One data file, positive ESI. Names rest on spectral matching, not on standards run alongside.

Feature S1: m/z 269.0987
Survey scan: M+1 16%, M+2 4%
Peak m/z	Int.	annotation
109.009	0.042
152.060	0.050
165.071	0.149
178.078	0.043
184.034	0.363
185.036	0.043
196.033	0.053
197.041	0.377	C13H9S+ (loss of C4H8O)
198.047	0.081
210.046	0.053
212.027	0.089
213.036	0.716	C13H9OS+ (loss of C4H8)
214.041	0.134
223.057	0.070	C15H11S+ (loss of C2H6O)
225.036	0.263	C14H9OS+ (loss of C3H8)
226.042	0.174
238.045	0.094
239.052	0.053	C15H11OS+ (loss of C2H6)
240.059	0.111
241.068	0.920	C15H13OS+ (loss of C2H4)
242.070	0.167
253.066	0.073	C16H13OS+ (loss of CH4)
253.071	0.047
254.073	0.045
269.098	1.000	C17H17OS+ (precursor)
Interpretation: C17H16OS, seen as [M+H]+. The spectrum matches 2,4-Diethyl-thioxanthen-9-one, CCc1cc(CC)c2sc3ccccc3c(=O)c2c1 (MSI level 2). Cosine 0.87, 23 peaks. Retention time: 795 s. CE 15.

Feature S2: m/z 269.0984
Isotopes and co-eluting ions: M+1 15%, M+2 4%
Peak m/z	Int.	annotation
152.062	0.104
165.068	0.104
184.033	0.579
185.038	0.041
197.041	0.314	C13H9S+ (loss of C4H8O)
198.044	0.082
210.051	0.055
211.057	0.065	C14H11S+ (loss of C3H6O)
212.030	0.158
213.036	1.000	C13H9OS+ (loss of C4H8)
214.040	0.123
223.055	0.067	C15H11S+ (loss of C2H6O)
225.037	0.456	C14H9OS+ (loss of C3H8)
225.072	0.041
226.040	0.120
226.046	0.066
238.046	0.043
239.053	0.147	C15H11OS+ (loss of C2H6)
240.059	0.196
241.067	0.951	C15H13OS+ (loss of C2H4)
242.071	0.148
253.067	0.149	C16H13OS+ (loss of CH4)
254.076	0.063
269.099	0.955	C17H17OS+ (precursor)
Interpretation: Putatively 2,4-Diethyl-thioxanthen-9-one (C17H16OS, [M+H]+): c1ccc2sc3c(CC)cc(CC)cc3c(=O)c2c1. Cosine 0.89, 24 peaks. Retention time: 797 s. CE 15.

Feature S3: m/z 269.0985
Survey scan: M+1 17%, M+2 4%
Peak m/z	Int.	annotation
152.061	0.123
153.069	0.045
165.068	0.137
178.077	0.053
184.034	0.652
185.040	0.116
193.063	0.093	C14H9O+ (loss of C3H8S)
197.042	0.422	C13H9S+ (loss of C4H8O)
198.042	0.072
199.036	0.044
212.029	0.191
213.037	0.936	C13H9OS+ (loss of C4H8)
214.040	0.081
215.033	0.043
225.036	0.475	C14H9OS+ (loss of C3H8)
226.043	0.323
238.045	0.045
239.051	0.126	C15H11OS+ (loss of C2H6)
240.059	0.097
241.068	1.000	C15H13OS+ (loss of C2H4)
242.069	0.206
243.066	0.079
253.068	0.055	C16H13OS+ (loss of CH4)
269.099	0.986	C17H17OS+ (precursor)
Interpretation: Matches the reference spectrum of 2,4-Diethyl-thioxanthen-9-one. Formula C17H16OS, ion [M+H]+, structure CCc1cc(CC)c2sc3ccccc3c(=O)c2c1. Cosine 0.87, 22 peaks. Retention time: 778 s. CE 15.

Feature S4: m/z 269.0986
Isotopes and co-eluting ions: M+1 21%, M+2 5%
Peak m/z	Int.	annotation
105.035	0.046	C4H9OS+ (loss of C13H8)
152.062	0.146
165.071	0.060
178.076	0.159
181.066	0.045
184.034	0.517
185.042	0.109	C12H9S+ (loss of C5H8O)
193.063	0.080	C14H9O+ (loss of C3H8S)
196.033	0.065
197.041	0.309	C13H9S+ (loss of C4H8O)
198.050	0.045
209.041	0.052
210.043	0.067
211.057	0.066	C14H11S+ (loss of C3H6O)
212.029	0.177
213.036	1.000	C13H9OS+ (loss of C4H8)
214.036	0.080
214.042	0.120
225.035	0.537	C14H9OS+ (loss of C3H8)
226.045	0.161
238.042	0.065
239.050	0.107	C15H11OS+ (loss of C2H6)
240.058	0.103
241.068	0.776	C15H13OS+ (loss of C2H4)
242.071	0.255
253.067	0.114	C16H13OS+ (loss of CH4)
254.075	0.047
269.099	0.885	C17H17OS+ (precursor)
Interpretation: C17H16OS, [M+H]+: 2,4-Diethyl-thioxanthen-9-one or an isomer (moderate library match). CCc1cc(CC)c2sc3ccccc3c(=O)c2c1. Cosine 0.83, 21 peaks. Retention time: 802 s. CE 15.

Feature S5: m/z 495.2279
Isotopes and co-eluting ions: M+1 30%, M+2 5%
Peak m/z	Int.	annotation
70.066	0.093	C4H8N+
98.984	0.078	H4O4P+
113.073	0.138
114.036	0.138	C5H8NS+
124.075	0.256	C7H10NO+
126.982	0.082
159.112	0.076	C7H15N2O2+
165.190	0.073
166.082	0.114
175.054	0.073
192.040	0.772	C6H11NO4P+
192.146	0.101
199.170	0.103	C12H23O2+
222.053	0.144
223.019	0.090
231.794	0.121
244.932	0.194
255.926	0.177
263.084	0.082
264.061	0.354
265.073	0.093
266.071	0.093
323.081	0.386	C11H20N2O5PS+ (loss of C10H20O2)
341.094	1.000	C11H22N2O6PS+ (loss of C10H18O)
342.091	0.084
343.059	0.079
368.952	0.093
417.135	0.082
Interpretation: Ion formula C21H40N2O7PS+; adduct and structure open. Another ion of the same compound would help confirm this. Estimated probability 0.92. Retention time: 686 s. CE 15.

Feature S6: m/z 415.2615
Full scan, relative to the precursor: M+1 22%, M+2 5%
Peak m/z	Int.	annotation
84.079	0.099	C5H10N+
88.022	0.063	C3H6NS+
95.087	0.064
130.064	0.052	C9H8N+
131.938	0.085
133.936	0.045
133.956	0.045
137.983	0.042
142.087	0.225	C7H12NO2+
145.956	0.057
157.954	0.045	C4NO4S+
159.059	0.066	C6H11N2OS+
163.984	0.044
176.944	0.108
184.099	0.077
197.994	0.059
206.993	0.044
209.067	0.047
215.148	0.059
231.980	0.045
232.119	0.057
260.992	0.089
261.127	0.467	C11H21N2O3S+ (loss of C10H18O)
261.135	0.075
262.138	0.054
371.012	0.044
384.962	0.049
415.263	1.000	C21H39N2O4S+ (precursor)
Interpretation: Ion formula C21H39N2O4S+; adduct and structure open. Possibly formed in the source. Estimated probability 0.96. Retention time: 685 s. CE 15.

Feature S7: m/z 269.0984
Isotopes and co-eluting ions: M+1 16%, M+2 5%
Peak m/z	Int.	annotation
152.062	0.085
153.067	0.054
165.068	0.051
184.034	0.405
193.064	0.071	C14H9O+ (loss of C3H8S)
197.041	0.378	C13H9S+ (loss of C4H8O)
198.047	0.068
211.056	0.046	C14H11S+ (loss of C3H6O)
212.030	0.072
213.036	0.812	C13H9OS+ (loss of C4H8)
214.036	0.048
214.042	0.063
223.054	0.039	C15H11S+ (loss of C2H6O)
225.036	0.363	C14H9OS+ (loss of C3H8)
226.043	0.139
238.045	0.061
239.050	0.124	C15H11OS+ (loss of C2H6)
240.059	0.185
241.067	0.932	C15H13OS+ (loss of C2H4)
242.072	0.183
253.065	0.071	C16H13OS+ (loss of CH4)
253.071	0.054
254.073	0.061
269.099	1.000	C17H17OS+ (precursor)
Interpretation: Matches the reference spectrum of 2,4-Diethyl-thioxanthen-9-one. Formula C17H16OS, ion [M+H]+, structure CCc1cc(CC)c2sc3ccccc3c(=O)c2c1. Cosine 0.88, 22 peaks. Retention time: 789 s. CE 15.

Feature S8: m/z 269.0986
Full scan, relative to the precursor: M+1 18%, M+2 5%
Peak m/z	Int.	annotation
152.061	0.115
165.069	0.117
178.079	0.057
184.034	0.528
185.040	0.072
186.028	0.041
196.031	0.052
197.042	0.387	C13H9S+ (loss of C4H8O)
198.046	0.100
211.056	0.065	C14H11S+ (loss of C3H6O)
212.029	0.117
213.036	0.922	C13H9OS+ (loss of C4H8)
214.040	0.172
215.032	0.074
224.063	0.044
225.037	0.459	C14H9OS+ (loss of C3H8)
226.035	0.056
226.046	0.085
227.045	0.051
238.045	0.067
239.047	0.088
240.059	0.132
241.067	0.981	C15H13OS+ (loss of C2H4)
242.068	0.115
243.065	0.054
253.066	0.104	C16H13OS+ (loss of CH4)
269.098	1.000	C17H17OS+ (precursor)
Interpretation: C17H16OS, [M+H]+: 2,4-Diethyl-thioxanthen-9-one or an isomer (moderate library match). CCc1cc(CC)c2sc3ccccc3c(=O)c2c1. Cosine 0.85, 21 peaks. Retention time: 780 s. CE 15.

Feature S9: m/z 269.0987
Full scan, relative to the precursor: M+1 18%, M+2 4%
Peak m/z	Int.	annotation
165.068	0.106
184.034	0.530
185.038	0.091
193.064	0.114	C14H9O+ (loss of C3H8S)
197.041	0.454	C13H9S+ (loss of C4H8O)
212.029	0.167
213.036	1.000	C13H9OS+ (loss of C4H8)
214.040	0.101
224.028	0.048
225.035	0.407	C14H9OS+ (loss of C3H8)
226.043	0.209
227.048	0.067
239.050	0.161	C15H11OS+ (loss of C2H6)
240.059	0.091
241.068	0.995	C15H13OS+ (loss of C2H4)
242.071	0.176
253.068	0.075	C16H13OS+ (loss of CH4)
254.077	0.050
269.099	0.882	C17H17OS+ (precursor)
Interpretation: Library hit: 2,4-Diethyl-thioxanthen-9-one; C17H16OS; [M+H]+; c1c(CC)cc(CC)c2sc3ccccc3c(=O)c12. Retention time: 792 s. CE 15.

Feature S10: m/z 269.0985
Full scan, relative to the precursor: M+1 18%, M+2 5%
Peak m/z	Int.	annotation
140.057	0.076
159.075	0.084
178.076	0.123
179.084	0.093
183.025	0.142
184.034	0.995
185.040	0.096	C12H9S+ (loss of C5H8O)
196.033	0.078
197.041	0.271	C13H9S+ (loss of C4H8O)
197.047	0.070
198.048	0.074
210.049	0.117
212.026	0.139
212.032	0.087
213.036	0.935	C13H9OS+ (loss of C4H8)
214.033	0.074
214.041	0.146
221.043	0.112
225.035	0.429	C14H9OS+ (loss of C3H8)
226.045	0.270
239.091	0.064
240.059	0.233
241.067	1.000	C15H13OS+ (loss of C2H4)
241.727	0.064
242.071	0.203
253.067	0.087	C16H13OS+ (loss of CH4)
254.072	0.115
269.099	0.994	C17H17OS+ (precursor)
Interpretation: C17H16OS, [M+H]+: 2,4-Diethyl-thioxanthen-9-one or an isomer (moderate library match). CCc1cc(CC)c2sc3ccccc3c(=O)c2c1. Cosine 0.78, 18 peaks. Retention time: 811 s. CE 15.

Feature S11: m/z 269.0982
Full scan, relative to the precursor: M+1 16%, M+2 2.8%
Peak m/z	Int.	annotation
152.063	0.098
153.072	0.051
165.071	0.114
178.076	0.071
184.033	0.539
185.039	0.084
193.065	0.092
197.041	0.345	C13H9S+ (loss of C4H8O)
198.044	0.124
199.034	0.057
211.053	0.088
212.029	0.109
213.035	0.810	C13H9OS+ (loss of C4H8)
214.039	0.204
223.056	0.052	C15H11S+ (loss of C2H6O)
225.037	0.561	C14H9OS+ (loss of C3H8)
226.043	0.192
227.032	0.063
227.047	0.060
239.053	0.151	C15H11OS+ (loss of C2H6)
240.056	0.067
240.061	0.147
241.067	1.000	C15H13OS+ (loss of C2H4)
242.072	0.279
243.064	0.046
253.067	0.131	C16H13OS+ (loss of CH4)
254.072	0.051
269.099	0.968	C17H17OS+ (precursor)
Interpretation: Neutral formula C17H16OS ([M+H]+); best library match 2,4-Diethyl-thioxanthen-9-one, SMILES CCc1cc(CC)c2sc3ccccc3c(=O)c2c1. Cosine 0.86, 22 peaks. Retention time: 775 s. CE 15.

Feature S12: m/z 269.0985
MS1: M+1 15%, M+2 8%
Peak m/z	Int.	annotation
152.061	0.086
153.071	0.044
165.071	0.153
184.034	0.411
185.037	0.053
185.043	0.053	C12H9S+ (loss of C5H8O)
197.040	0.250	C13H9S+ (loss of C4H8O)
212.028	0.070
213.036	0.678	C13H9OS+ (loss of C4H8)
214.037	0.052
214.042	0.045
225.038	0.282	C14H9OS+ (loss of C3H8)
226.046	0.098
239.050	0.084	C15H11OS+ (loss of C2H6)
239.056	0.059
240.059	0.120
241.069	0.959	C15H13OS+ (loss of C2H4)
242.071	0.144
243.069	0.062
253.069	0.110	C16H13OS+ (loss of CH4)
254.076	0.062
269.099	1.000	C17H17OS+ (precursor)
Interpretation: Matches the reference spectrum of 2,4-Diethyl-thioxanthen-9-one. Formula C17H16OS, ion [M+H]+, structure CCc1cc(CC)c2sc3ccccc3c(=O)c2c1. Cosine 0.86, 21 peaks. Retention time: 785 s. CE 15.

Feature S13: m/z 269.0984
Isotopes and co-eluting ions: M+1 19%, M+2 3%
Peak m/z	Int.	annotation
152.064	0.152
165.069	0.136
184.034	0.502
185.037	0.083
186.034	0.067
193.066	0.085
196.034	0.054
197.042	0.330	C13H9S+ (loss of C4H8O)
198.043	0.061
199.037	0.049
211.061	0.043
212.030	0.103
213.036	0.615	C13H9OS+ (loss of C4H8)
214.036	0.047
214.042	0.091
215.032	0.039
225.035	0.373	C14H9OS+ (loss of C3H8)
226.041	0.150
227.031	0.036
237.035	0.036
238.039	0.055
238.048	0.044
239.052	0.212	C15H11OS+ (loss of C2H6)
240.059	0.089
241.067	0.762	C15H13OS+ (loss of C2H4)
242.068	0.151
253.067	0.262	C16H13OS+ (loss of CH4)
269.097	1.000	C17H17OS+ (precursor)
Interpretation: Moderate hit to 2,4-Diethyl-thioxanthen-9-one, CCc1cc(CC)c2sc3ccccc3c(=O)c2c1; C17H16OS as [M+H]+. The formula is firmer than the structure. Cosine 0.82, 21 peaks. Retention time: 804 s. CE 15.

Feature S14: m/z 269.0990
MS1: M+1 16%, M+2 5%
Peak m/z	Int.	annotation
152.062	0.101
153.070	0.041
165.068	0.066
184.034	0.528
186.028	0.045
197.042	0.361	C13H9S+ (loss of C4H8O)
198.049	0.043
211.056	0.066	C14H11S+ (loss of C3H6O)
212.027	0.083
213.036	0.558	C13H9OS+ (loss of C4H8)
214.043	0.107
215.035	0.071
225.036	0.397	C14H9OS+ (loss of C3H8)
226.038	0.062
226.045	0.139
226.078	0.044
238.044	0.056
239.052	0.110	C15H11OS+ (loss of C2H6)
240.059	0.109
241.067	1.000	C15H13OS+ (loss of C2H4)
242.069	0.113
253.069	0.135	C16H13OS+ (loss of CH4)
254.073	0.055
269.098	0.944	C17H17OS+ (precursor)
Interpretation: Tentative: 2,4-Diethyl-thioxanthen-9-one (C17H16OS, [M+H]+), CCc1cc(CC)c2sc3ccccc3c(=O)c2c1, or a close isomer. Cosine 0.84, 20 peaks. Retention time: 801 s. CE 15.

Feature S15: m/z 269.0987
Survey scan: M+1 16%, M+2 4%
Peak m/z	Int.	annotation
152.061	0.056
165.071	0.091
184.034	0.396
185.038	0.069
193.065	0.043	C14H9O+ (loss of C3H8S)
197.041	0.277	C13H9S+ (loss of C4H8O)
212.029	0.056
213.037	0.754	C13H9OS+ (loss of C4H8)
214.037	0.047
214.042	0.064
225.037	0.335	C14H9OS+ (loss of C3H8)
226.042	0.200
239.052	0.103	C15H11OS+ (loss of C2H6)
240.062	0.123
241.068	1.000	C15H13OS+ (loss of C2H4)
242.070	0.110
243.064	0.042
253.068	0.092	C16H13OS+ (loss of CH4)
269.099	0.880	C17H17OS+ (precursor)
Interpretation: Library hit: 2,4-Diethyl-thioxanthen-9-one; C17H16OS; [M+H]+; CCc1cc(CC)c2sc3ccccc3c(=O)c2c1. Retention time: 793 s. CE 15.

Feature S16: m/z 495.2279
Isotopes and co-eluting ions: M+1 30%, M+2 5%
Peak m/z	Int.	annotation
95.085	0.068	C7H11+
98.060	0.187	C5H8NO+
98.981	0.078
100.002	0.095	C3H2NO3+
107.087	0.126	C8H11+
124.073	0.075
124.078	0.082
166.084	0.306
184.075	0.140	C12H10NO+
192.040	0.344	C6H11NO4P+
192.044	0.837
192.906	0.075
199.171	0.157
209.007	0.122
218.109	0.143
222.049	0.096
226.093	0.401
233.061	0.116
264.063	0.677
265.068	0.140
266.216	0.112
323.083	0.121	C11H20N2O5PS+ (loss of C10H20O2)
324.076	0.102
341.094	1.000	C11H22N2O6PS+ (loss of C10H18O)
342.093	0.094
342.100	0.108
343.086	0.153
344.100	0.075
Interpretation: Ion formula C21H40N2O7PS+; adduct and structure open. Another ion of the same compound would help confirm this. Estimated probability 0.94. Retention time: 687 s. CE 15.

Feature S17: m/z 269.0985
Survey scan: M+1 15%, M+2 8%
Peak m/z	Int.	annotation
152.061	0.068
153.072	0.065
165.069	0.162
184.034	0.446
185.040	0.141
193.064	0.099	C14H9O+ (loss of C3H8S)
197.042	0.284	C13H9S+ (loss of C4H8O)
198.045	0.063
210.049	0.066
211.056	0.053	C14H11S+ (loss of C3H6O)
212.029	0.077
213.037	0.826	C13H9OS+ (loss of C4H8)
214.040	0.045
215.030	0.053
225.038	0.350	C14H9OS+ (loss of C3H8)
226.044	0.182
227.031	0.043
239.049	0.153
239.054	0.042	C15H11OS+ (loss of C2H6)
240.059	0.223
241.066	1.000	C15H13OS+ (loss of C2H4)
242.073	0.102
253.067	0.117	C16H13OS+ (loss of CH4)
269.098	0.937	C17H17OS+ (precursor)
Interpretation: C17H16OS, seen as [M+H]+. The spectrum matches 2,4-Diethyl-thioxanthen-9-one, c12ccccc1c(=O)c1cc(CC)cc(CC)c1s2 (MSI level 2). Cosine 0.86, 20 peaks. Retention time: 785 s. CE 15.

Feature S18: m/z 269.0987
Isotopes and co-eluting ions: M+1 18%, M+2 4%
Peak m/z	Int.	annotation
140.062	0.040
152.061	0.073
153.068	0.062
165.069	0.144
184.034	0.586
185.039	0.095
193.063	0.060	C14H9O+ (loss of C3H8S)
197.041	0.373	C13H9S+ (loss of C4H8O)
198.048	0.049
211.054	0.048	C14H11S+ (loss of C3H6O)
212.027	0.084
213.036	0.918	C13H9OS+ (loss of C4H8)
214.039	0.166
215.031	0.083
225.036	0.364	C14H9OS+ (loss of C3H8)
226.041	0.209
239.051	0.147	C15H11OS+ (loss of C2H6)
240.058	0.184
241.067	0.982	C15H13OS+ (loss of C2H4)
242.071	0.208
243.062	0.048
253.065	0.116	C16H13OS+ (loss of CH4)
253.070	0.048
269.098	1.000	C17H17OS+ (precursor)
Interpretation: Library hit: 2,4-Diethyl-thioxanthen-9-one; C17H16OS; [M+H]+; CCc1cc(CC)c2sc3ccccc3c(=O)c2c1. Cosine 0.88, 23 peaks. Retention time: 791 s. CE 15.

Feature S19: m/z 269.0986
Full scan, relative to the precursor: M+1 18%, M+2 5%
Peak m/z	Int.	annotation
152.061	0.085
153.069	0.054
165.068	0.036
184.033	0.339
185.036	0.072
197.041	0.212	C13H9S+ (loss of C4H8O)
197.047	0.032
198.045	0.068
210.046	0.031
212.029	0.103
213.036	0.649	C13H9OS+ (loss of C4H8)
214.039	0.065
215.031	0.030
224.027	0.031
225.036	0.229	C14H9OS+ (loss of C3H8)
226.041	0.110
226.047	0.032
238.045	0.045
239.052	0.089	C15H11OS+ (loss of C2H6)
240.059	0.048
241.067	0.693	C15H13OS+ (loss of C2H4)
242.068	0.060
242.074	0.035
253.068	0.052	C16H13OS+ (loss of CH4)
269.099	1.000	C17H17OS+ (precursor)
Interpretation: Putatively 2,4-Diethyl-thioxanthen-9-one (C17H16OS, [M+H]+): c1c(CC)cc2c(=O)c3ccccc3sc2c1CC. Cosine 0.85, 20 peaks. Retention time: 779 s. CE 15.

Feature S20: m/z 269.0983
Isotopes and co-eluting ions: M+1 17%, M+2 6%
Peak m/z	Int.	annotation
152.060	0.091
165.064	0.043
165.071	0.073
171.030	0.051
178.077	0.064
184.033	0.394
185.038	0.155
186.028	0.040
193.065	0.058
196.034	0.038
197.042	0.288	C13H9S+ (loss of C4H8O)
198.047	0.063
199.040	0.039
212.028	0.137
213.036	0.571	C13H9OS+ (loss of C4H8)
214.036	0.073
224.062	0.040
225.036	0.304	C14H9OS+ (loss of C3H8)
226.041	0.212
227.033	0.037
238.045	0.040
239.052	0.126	C15H11OS+ (loss of C2H6)
240.060	0.110
241.067	0.903	C15H13OS+ (loss of C2H4)
242.070	0.136
243.063	0.045
253.067	0.105	C16H13OS+ (loss of CH4)
269.098	1.000	C17H17OS+ (precursor)
Interpretation: Putatively 2,4-Diethyl-thioxanthen-9-one (C17H16OS, [M+H]+): CCc1cc(CC)c2sc3ccccc3c(=O)c2c1. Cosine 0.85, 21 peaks. Retention time: 799 s. CE 15.

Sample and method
Acquired on: Waters SYNAPT G2-S
